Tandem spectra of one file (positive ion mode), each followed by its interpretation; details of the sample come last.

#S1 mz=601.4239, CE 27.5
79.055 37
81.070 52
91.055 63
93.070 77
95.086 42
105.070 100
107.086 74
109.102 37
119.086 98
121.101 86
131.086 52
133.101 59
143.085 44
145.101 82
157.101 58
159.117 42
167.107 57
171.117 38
The ion is C40H57O4+. Class: Prenol lipids.
Assigned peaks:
  79.055 C6H7+
  81.070 C6H9+
  91.055 C7H7+
  93.070 C7H9+
  95.086 C7H11+
  105.070 C8H9+
  107.086 C8H11+
  109.102 C8H13+
  119.086 C9H11+
  121.101 C9H13+
  131.086 C10H11+
  133.101 C10H13+
  143.085 C11H11+
  145.101 C11H13+
  157.101 C12H13+
  159.117 C12H15+
  167.107 C10H15O2+
  171.117 C13H15+

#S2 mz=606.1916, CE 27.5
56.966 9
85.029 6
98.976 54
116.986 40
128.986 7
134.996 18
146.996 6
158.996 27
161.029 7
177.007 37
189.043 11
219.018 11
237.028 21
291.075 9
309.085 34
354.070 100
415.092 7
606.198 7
Not annotated.

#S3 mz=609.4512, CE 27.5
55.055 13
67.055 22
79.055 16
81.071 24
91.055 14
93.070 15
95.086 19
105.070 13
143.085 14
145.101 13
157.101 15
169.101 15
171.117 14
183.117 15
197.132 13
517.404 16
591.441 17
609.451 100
The ion is C39H61O5+.
Assigned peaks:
  55.055 C4H7+
  67.055 C5H7+
  79.055 C6H7+
  81.071 C6H9+
  91.055 C7H7+
  93.070 C7H9+
  95.086 C7H11+
  105.070 C8H9+
  143.085 C11H11+
  145.101 C11H13+
  157.101 C12H13+
  169.101 C13H13+
  171.117 C13H15+
  183.117 C14H15+
  197.132 C15H17+
  517.404 C36H53O2+ (C3H8O3 lost)
  591.441 C39H59O4+ (H2O lost)
  609.451 C39H61O5+ precursor

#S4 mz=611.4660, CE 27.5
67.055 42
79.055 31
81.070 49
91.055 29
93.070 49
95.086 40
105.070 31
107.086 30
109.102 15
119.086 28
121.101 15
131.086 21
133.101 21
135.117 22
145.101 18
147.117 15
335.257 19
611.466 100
The ion is C39H63O5+.
Assigned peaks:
  67.055 C5H7+
  79.055 C6H7+
  81.070 C6H9+
  91.055 C7H7+
  93.070 C7H9+
  95.086 C7H11+
  105.070 C8H9+
  107.086 C8H11+
  109.102 C8H13+
  119.086 C9H11+
  121.101 C9H13+
  131.086 C10H11+
  133.101 C10H13+
  135.117 C10H15+
  145.101 C11H13+
  147.117 C11H15+
  335.257 C21H35O3+
  611.466 C39H63O5+ precursor

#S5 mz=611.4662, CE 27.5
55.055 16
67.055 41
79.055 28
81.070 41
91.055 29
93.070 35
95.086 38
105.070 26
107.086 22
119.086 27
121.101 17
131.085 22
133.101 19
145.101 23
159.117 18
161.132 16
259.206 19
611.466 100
The ion is C39H63O5+.
Assigned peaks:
  55.055 C4H7+
  67.055 C5H7+
  79.055 C6H7+
  81.070 C6H9+
  91.055 C7H7+
  93.070 C7H9+
  95.086 C7H11+
  105.070 C8H9+
  107.086 C8H11+
  119.086 C9H11+
  121.101 C9H13+
  131.085 C10H11+
  133.101 C10H13+
  145.101 C11H13+
  159.117 C12H15+
  161.132 C12H17+
  259.206 C18H27O+
  611.466 C39H63O5+ precursor

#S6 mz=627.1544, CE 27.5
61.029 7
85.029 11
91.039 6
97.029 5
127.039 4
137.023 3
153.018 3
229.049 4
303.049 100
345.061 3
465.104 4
Quercetin 3-O-sophoroside, O=c1c(OC2OC(CO)C(O)C(O)C2OC2OC(CO)C(O)C(O)C2O)c(-c2ccc(O)c(O)c2)oc2cc(O)cc(O)c12 or a close isomer (C27H30O17, [M+H]+). Class: Flavonoids.
Assigned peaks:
  61.029 C2H5O2+
  85.029 C4H5O2+
  91.039 C3H7O3+
  97.029 C5H5O2+
  229.049 C13H9O4+
  303.049 C15H11O7+
Ranked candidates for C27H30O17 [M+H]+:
  q-Gal-glu, O=c1c(OC2OC(CO)C(O)C(O)C2O)c(-c2ccc(O)c(O)c2)oc2cc(OC3OC(CO)C(O)C(O)C3O)cc(O)c12 0.24
  Quercetin 3-gentiobioside, O=c1c(OC2OC(COC3OC(CO)C(O)C(O)C3O)C(O)C(O)C2O)c(-c2ccc(O)c(O)c2)oc2cc(O)cc(O)c12 0.07
  Quercetin 3-O-sophoroside, O=c1c(OC2OC(CO)C(O)C(O)C2OC2OC(CO)C(O)C(O)C2O)c(-c2ccc(O)c(O)c2)oc2cc(O)cc(O)c12 0.07
  Quercetin-3,4'-O-di-beta-glucoside, O=c1c(OC2OC(CO)C(O)C(O)C2O)c(-c2ccc(OC3OC(CO)C(O)C(O)C3O)c(O)c2)oc2cc(O)cc(O)c12 0.04
  Quercetin 3-beta-laminaribioside, O=c1c(OC2OC(CO)C(O)C(OC3OC(CO)C(O)C(O)C3O)C2O)c(-c2ccc(O)c(O)c2)oc2cc(O)cc(O)c12 0.04
  none of these 0.54

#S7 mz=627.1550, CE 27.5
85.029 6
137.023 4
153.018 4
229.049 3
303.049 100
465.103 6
[M+H]+ of Quercetin 3-O-sophoroside (C27H30O17); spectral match. c1cc(-c2oc3cc(O)cc(O)c3c(=O)c2OC2OC(CO)C(O)C(O)C2OC2OC(CO)C(O)C(O)C2O)cc(O)c1O Could also be Quercetin 3-gentiobioside (O=c1c(OC2OC(COC3OC(CO)C(O)C(O)C3O)C(O)C(O)C2O)c(-c2ccc(O)c(O)c2)oc2cc(O)cc(O)c12). Class: Flavonoids.
Assigned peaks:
  85.029 C4H5O2+
  137.023 C7H5O3+
  153.018 C7H5O4+
  229.049 C13H9O4+
  303.049 C15H11O7+

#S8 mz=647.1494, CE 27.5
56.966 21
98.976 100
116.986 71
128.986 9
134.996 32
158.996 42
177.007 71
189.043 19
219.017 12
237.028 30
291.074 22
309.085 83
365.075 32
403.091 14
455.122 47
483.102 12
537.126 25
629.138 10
Not annotated.

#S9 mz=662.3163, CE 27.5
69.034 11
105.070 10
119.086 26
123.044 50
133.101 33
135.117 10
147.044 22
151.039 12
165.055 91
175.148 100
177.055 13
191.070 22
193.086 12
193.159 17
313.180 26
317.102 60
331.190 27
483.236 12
Ion C34H48NO12+, likely [M+NH4]+ of C34H44O12; structure open.
Assigned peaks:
  69.034 C4H5O+
  105.070 C8H9+
  119.086 C9H11+
  123.044 C7H7O2+
  133.101 C10H13+
  135.117 C10H15+
  147.044 C9H7O2+
  151.039 C8H7O3+
  165.055 C9H9O3+
  175.148 C13H19+
  177.055 C10H9O3+
  191.070 C11H11O3+
  193.086 C11H13O3+
  193.159 C13H21O+
  313.180 C20H25O3+
  317.102 C17H17O6+
  331.190 C20H27O4+

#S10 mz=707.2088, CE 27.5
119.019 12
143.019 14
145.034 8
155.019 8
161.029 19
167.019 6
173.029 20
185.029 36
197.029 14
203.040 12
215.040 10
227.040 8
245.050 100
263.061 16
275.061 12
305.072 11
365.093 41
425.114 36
Not annotated.

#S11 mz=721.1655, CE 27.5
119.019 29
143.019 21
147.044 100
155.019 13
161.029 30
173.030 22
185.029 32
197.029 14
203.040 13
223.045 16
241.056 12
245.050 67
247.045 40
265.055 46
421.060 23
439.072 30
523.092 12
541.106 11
No annotation.

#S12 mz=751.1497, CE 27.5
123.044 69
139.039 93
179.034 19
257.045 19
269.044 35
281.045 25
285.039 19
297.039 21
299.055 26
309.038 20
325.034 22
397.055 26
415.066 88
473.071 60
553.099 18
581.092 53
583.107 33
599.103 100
Ion C36H31O18+, likely [M+H]+ of C36H30O18; structure open.
Assigned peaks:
  123.044 C7H7O2+
  139.039 C7H7O3+
  179.034 C9H7O4+
  257.045 C14H9O5+
  269.044 C15H9O5+
  281.045 C16H9O5+
  285.039 C15H9O6+
  299.055 C16H11O6+
  325.034 C17H9O7+
  397.055 C20H13O9+
  415.066 C20H15O10+
  473.071 C22H17O12+
  553.099 C27H21O13+
  581.092 C28H21O14+
  599.103 C28H23O15+

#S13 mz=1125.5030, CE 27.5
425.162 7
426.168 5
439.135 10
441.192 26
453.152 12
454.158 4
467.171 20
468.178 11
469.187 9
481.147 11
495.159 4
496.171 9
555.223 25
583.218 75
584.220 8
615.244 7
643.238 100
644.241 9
No annotation.

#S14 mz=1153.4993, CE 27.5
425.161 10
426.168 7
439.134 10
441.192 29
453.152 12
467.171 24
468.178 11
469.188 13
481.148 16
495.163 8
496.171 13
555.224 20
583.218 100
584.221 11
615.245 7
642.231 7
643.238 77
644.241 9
No annotation.

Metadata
Study organism: Cinnamomum camphora
MS platform: Q Exactive
Project: Reference metabolome of Cinnamomum camphora, several tissues, redundant spectra removed
